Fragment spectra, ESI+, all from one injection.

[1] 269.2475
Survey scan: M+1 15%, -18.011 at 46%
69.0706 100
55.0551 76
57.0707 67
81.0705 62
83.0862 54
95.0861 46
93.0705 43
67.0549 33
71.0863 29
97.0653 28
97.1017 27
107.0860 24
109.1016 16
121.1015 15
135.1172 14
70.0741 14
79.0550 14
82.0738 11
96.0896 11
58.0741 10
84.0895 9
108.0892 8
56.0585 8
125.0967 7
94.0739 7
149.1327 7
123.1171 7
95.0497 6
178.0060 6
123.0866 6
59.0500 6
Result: Ion formula C17H33O2+; adduct and structure open. Likely class: Fatty Acyls. Estimated probability 1.00. Retention 777 s. Energy setting: 55.
Ranked candidates for C17H34O3 [M+H-H2O]+: 0.07 methyl 7-hydroxyhexadecanoate, CCCCCCCCCC(O)CCCCCC(=O)OC | 0.07 methyl 10-hydroxyhexadecanoate, CCCCCCC(O)CCCCCCCCC(=O)OC | 0.06 methyl 8-hydroxyhexadecanoate, CCCCCCCCC(O)CCCCCCC(=O)OC | 0.05 methyl 6-hydroxyhexadecanoate, CCCCCCCCCCC(O)CCCCC(=O)OC | 0.03 methyl 9-hydroxyhexadecanoate, CCCCCCCC(O)CCCCCCCC(=O)OC | 0.72 not listed
Annotated peaks: m/z 55.0551 C4H7+ | m/z 57.0707 C4H9+ | m/z 59.0500 C3H7O+ | m/z 67.0549 C5H7+ | m/z 69.0706 C5H9+ | m/z 71.0863 C5H11+ | m/z 79.0550 C6H7+ | m/z 81.0705 C6H9+ | m/z 83.0862 C6H11+ | m/z 93.0705 C7H9+ | m/z 95.0497 C6H7O+ | m/z 95.0861 C7H11+ | m/z 97.0653 C6H9O+ | m/z 97.1017 C7H13+ | m/z 107.0860 C8H11+ | m/z 109.1016 C8H13+ | m/z 121.1015 C9H13+ | m/z 123.1171 C9H15+ | m/z 125.0967 C8H13O+ | m/z 135.1172 C10H15+

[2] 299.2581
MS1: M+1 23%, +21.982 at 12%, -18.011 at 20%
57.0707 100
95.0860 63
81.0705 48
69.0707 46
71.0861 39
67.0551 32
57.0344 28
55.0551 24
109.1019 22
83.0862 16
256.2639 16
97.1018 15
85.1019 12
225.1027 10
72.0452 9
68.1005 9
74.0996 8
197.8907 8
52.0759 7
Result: Ion formula C18H35O3+; adduct and structure open. Likely class: Glycerolipids. May be an in-source fragment. Estimated probability 1.00. Retention 779 s. Energy setting: 55.
Annotated peaks: m/z 55.0551 C4H7+ | m/z 57.0344 C3H5O+ | m/z 57.0707 C4H9+ | m/z 67.0551 C5H7+ | m/z 69.0707 C5H9+ | m/z 71.0861 C5H11+ | m/z 81.0705 C6H9+ | m/z 83.0862 C6H11+ | m/z 85.1019 C6H13+ | m/z 95.0860 C7H11+ | m/z 97.1018 C7H13+ | m/z 109.1019 C8H13+

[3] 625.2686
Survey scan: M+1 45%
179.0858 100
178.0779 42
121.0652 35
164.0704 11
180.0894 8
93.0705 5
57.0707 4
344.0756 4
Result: Level 4: C30H34F2N8O5 | [M+H]+. Retention 780 s. Energy setting: 55.
Annotated peaks: m/z 57.0707 C4H9+ | m/z 121.0652 C8H9O+ | m/z 178.0779 C9H9FN3+

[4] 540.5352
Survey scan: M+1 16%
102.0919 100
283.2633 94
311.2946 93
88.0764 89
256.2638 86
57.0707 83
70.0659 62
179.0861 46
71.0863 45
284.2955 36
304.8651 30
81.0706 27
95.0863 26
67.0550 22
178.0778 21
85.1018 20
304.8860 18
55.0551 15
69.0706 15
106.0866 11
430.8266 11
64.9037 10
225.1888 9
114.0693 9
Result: Ion formula C34H70NO3+; adduct and structure open. Estimated probability 0.99. Retention 780 s. Energy setting: 55.
Annotated peaks: m/z 55.0551 C4H7+ | m/z 57.0707 C4H9+ | m/z 67.0550 C5H7+ | m/z 69.0706 C5H9+ | m/z 71.0863 C5H11+ | m/z 81.0706 C6H9+ | m/z 85.1018 C6H13+ | m/z 95.0863 C7H11+ | m/z 256.2638 C16H34NO+ | m/z 284.2955 C18H38NO+

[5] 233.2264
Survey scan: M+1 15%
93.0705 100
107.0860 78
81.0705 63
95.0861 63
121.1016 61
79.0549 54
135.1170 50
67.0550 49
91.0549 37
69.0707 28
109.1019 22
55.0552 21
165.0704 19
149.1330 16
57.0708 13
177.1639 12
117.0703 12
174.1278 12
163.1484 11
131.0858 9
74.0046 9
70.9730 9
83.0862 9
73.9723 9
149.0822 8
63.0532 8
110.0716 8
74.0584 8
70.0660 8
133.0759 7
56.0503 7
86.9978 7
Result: Ion formula C17H29+; adduct and structure open. Estimated probability 1.00. Retention 781 s. Energy setting: 55.
Ranked candidates for C17H30O [M+H-H2O]+: 0.11 heptadeca-7,9,12-trien-6-ol, CCCCC=CCC=CC=CC(O)CCCCC | 0.04 C=CCCCCCC(O)C=CC=CCCCCC (in silico) | 0.85 not listed
Annotated peaks: m/z 55.0552 C4H7+ | m/z 57.0708 C4H9+ | m/z 67.0550 C5H7+ | m/z 69.0707 C5H9+ | m/z 79.0549 C6H7+ | m/z 81.0705 C6H9+ | m/z 83.0862 C6H11+ | m/z 91.0549 C7H7+ | m/z 93.0705 C7H9+ | m/z 95.0861 C7H11+ | m/z 107.0860 C8H11+ | m/z 109.1019 C8H13+ | m/z 121.1016 C9H13+ | m/z 135.1170 C10H15+ | m/z 149.1330 C11H17+ | m/z 163.1484 C12H19+ | m/z 177.1639 C13H21+

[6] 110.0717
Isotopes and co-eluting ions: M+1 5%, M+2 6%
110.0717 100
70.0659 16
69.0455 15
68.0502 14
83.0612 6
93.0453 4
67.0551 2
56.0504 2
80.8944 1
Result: Ion formula C5H8N3+; adduct and structure open. Estimated probability 1.00. Retention 781 s. Energy setting: 55.
Annotated peaks: m/z 56.0504 C3H6N+ | m/z 68.0502 C4H6N+ | m/z 69.0455 C3H5N2+ | m/z 70.0659 C4H8N+ | m/z 83.0612 C4H7N2+ | m/z 93.0453 C5H5N2+ | m/z 110.0717 precursor

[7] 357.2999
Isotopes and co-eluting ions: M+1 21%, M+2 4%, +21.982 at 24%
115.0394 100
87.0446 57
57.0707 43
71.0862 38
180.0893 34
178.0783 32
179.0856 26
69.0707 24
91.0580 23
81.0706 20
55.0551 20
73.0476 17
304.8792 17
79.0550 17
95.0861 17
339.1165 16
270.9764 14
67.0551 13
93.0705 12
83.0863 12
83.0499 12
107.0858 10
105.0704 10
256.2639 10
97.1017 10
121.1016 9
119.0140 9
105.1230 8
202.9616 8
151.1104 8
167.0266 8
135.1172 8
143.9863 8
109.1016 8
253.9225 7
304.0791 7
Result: Ion C21H41O4+, likely [M+H]+ of C21H40O4; structure open. Likely class: Fatty Acyls. Estimated probability 0.94. Retention 782 s. Energy setting: 55.
Annotated peaks: m/z 55.0551 C4H7+ | m/z 57.0707 C4H9+ | m/z 67.0551 C5H7+ | m/z 69.0707 C5H9+ | m/z 71.0862 C5H11+ | m/z 79.0550 C6H7+ | m/z 81.0706 C6H9+ | m/z 83.0499 C5H7O+ | m/z 83.0863 C6H11+ | m/z 87.0446 C4H7O2+ | m/z 93.0705 C7H9+ | m/z 95.0861 C7H11+ | m/z 97.1017 C7H13+ | m/z 105.0704 C8H9+ | m/z 107.0858 C8H11+ | m/z 109.1016 C8H13+ | m/z 115.0394 C5H7O3+ | m/z 121.1016 C9H13+ | m/z 135.1172 C10H15+

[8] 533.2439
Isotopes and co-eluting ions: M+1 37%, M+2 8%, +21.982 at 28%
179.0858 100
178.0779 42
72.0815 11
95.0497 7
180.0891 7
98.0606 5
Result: Ion formula C34H33N2O4+; adduct and structure open. Estimated probability 0.93. Retention 784 s. Energy setting: 55.
Annotated peaks: m/z 72.0815 C4H10N+ | m/z 95.0497 C6H7O+ | m/z 98.0606 C5H8NO+ | m/z 178.0779 C14H10+• | m/z 179.0858 C14H11+

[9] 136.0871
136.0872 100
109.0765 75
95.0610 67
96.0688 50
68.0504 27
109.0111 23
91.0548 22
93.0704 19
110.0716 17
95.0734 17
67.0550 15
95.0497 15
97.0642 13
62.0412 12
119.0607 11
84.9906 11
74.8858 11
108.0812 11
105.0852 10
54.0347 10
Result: Ion formula C7H10N3+; adduct and structure open. Estimated probability 1.00. Retention 784 s. Energy setting: 55.
Annotated peaks: m/z 54.0347 C3H4N+ | m/z 67.0550 C5H7+ | m/z 68.0504 C4H6N+ | m/z 95.0610 C5H7N2+ | m/z 109.0765 C6H9N2+ | m/z 110.0716 C5H8N3+ | m/z 119.0607 C7H7N2+ | m/z 136.0872 precursor

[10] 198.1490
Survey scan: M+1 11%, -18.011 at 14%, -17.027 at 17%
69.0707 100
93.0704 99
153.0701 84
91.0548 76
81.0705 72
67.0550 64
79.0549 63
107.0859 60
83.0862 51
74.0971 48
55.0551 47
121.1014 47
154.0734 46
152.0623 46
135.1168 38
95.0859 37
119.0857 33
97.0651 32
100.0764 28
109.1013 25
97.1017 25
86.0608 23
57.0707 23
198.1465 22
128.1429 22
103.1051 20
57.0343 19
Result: Ion formula C11H20NO2+; adduct and structure open. Estimated probability 0.99. Retention 784 s. Energy setting: 55.
Annotated peaks: m/z 55.0551 C4H7+ | m/z 57.0343 C3H5O+ | m/z 57.0707 C4H9+ | m/z 67.0550 C5H7+ | m/z 69.0707 C5H9+ | m/z 74.0971 C4H12N+ | m/z 79.0549 C6H7+ | m/z 81.0705 C6H9+ | m/z 83.0862 C6H11+ | m/z 86.0608 C4H8NO+ | m/z 91.0548 C7H7+ | m/z 93.0704 C7H9+ | m/z 95.0859 C7H11+ | m/z 97.0651 C6H9O+ | m/z 97.1017 C7H13+ | m/z 100.0764 C5H10NO+ | m/z 107.0859 C8H11+ | m/z 109.1013 C8H13+ | m/z 119.0857 C9H11+ | m/z 121.1014 C9H13+ | m/z 135.1168 C10H15+

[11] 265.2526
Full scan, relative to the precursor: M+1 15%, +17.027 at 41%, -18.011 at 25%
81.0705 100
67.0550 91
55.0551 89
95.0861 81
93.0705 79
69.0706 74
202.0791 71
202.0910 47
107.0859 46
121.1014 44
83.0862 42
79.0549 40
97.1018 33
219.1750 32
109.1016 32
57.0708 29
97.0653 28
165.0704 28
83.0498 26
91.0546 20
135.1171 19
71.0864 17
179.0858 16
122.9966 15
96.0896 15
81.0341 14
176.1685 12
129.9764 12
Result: Ion formula C18H33O+; adduct and structure open. Estimated probability 1.00. Retention 786 s. Energy setting: 55.
Annotated peaks: m/z 55.0551 C4H7+ | m/z 57.0708 C4H9+ | m/z 67.0550 C5H7+ | m/z 69.0706 C5H9+ | m/z 71.0864 C5H11+ | m/z 79.0549 C6H7+ | m/z 81.0341 C5H5O+ | m/z 81.0705 C6H9+ | m/z 83.0498 C5H7O+ | m/z 83.0862 C6H11+ | m/z 91.0546 C7H7+ | m/z 93.0705 C7H9+ | m/z 95.0861 C7H11+ | m/z 97.0653 C6H9O+ | m/z 97.1018 C7H13+ | m/z 107.0859 C8H11+ | m/z 109.1016 C8H13+ | m/z 121.1014 C9H13+ | m/z 135.1171 C10H15+

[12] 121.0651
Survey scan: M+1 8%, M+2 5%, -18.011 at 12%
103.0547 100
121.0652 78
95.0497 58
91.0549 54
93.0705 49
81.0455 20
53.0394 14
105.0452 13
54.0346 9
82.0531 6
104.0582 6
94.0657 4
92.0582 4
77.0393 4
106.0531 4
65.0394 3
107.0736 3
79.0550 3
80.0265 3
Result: Ion formula C8H9O+; adduct and structure open. May be an in-source fragment. Estimated probability 1.00. Retention 786 s. Energy setting: 55.
Annotated peaks: m/z 53.0394 C4H5+ | m/z 77.0393 C6H5+ | m/z 91.0549 C7H7+ | m/z 93.0705 C7H9+ | m/z 95.0497 C6H7O+ | m/z 103.0547 C8H7+ | m/z 121.0652 precursor

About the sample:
Sample origin: Bacteroides fragilis
Mass spectrometer: Thermo Q-Exactive HF
This injection: material: microbial cells; time: 24 h; method: Fmoc-derivatization-LC-HRMS; strain: ATCC 25285; treatment: 13C-labelled inulin tracer
Study: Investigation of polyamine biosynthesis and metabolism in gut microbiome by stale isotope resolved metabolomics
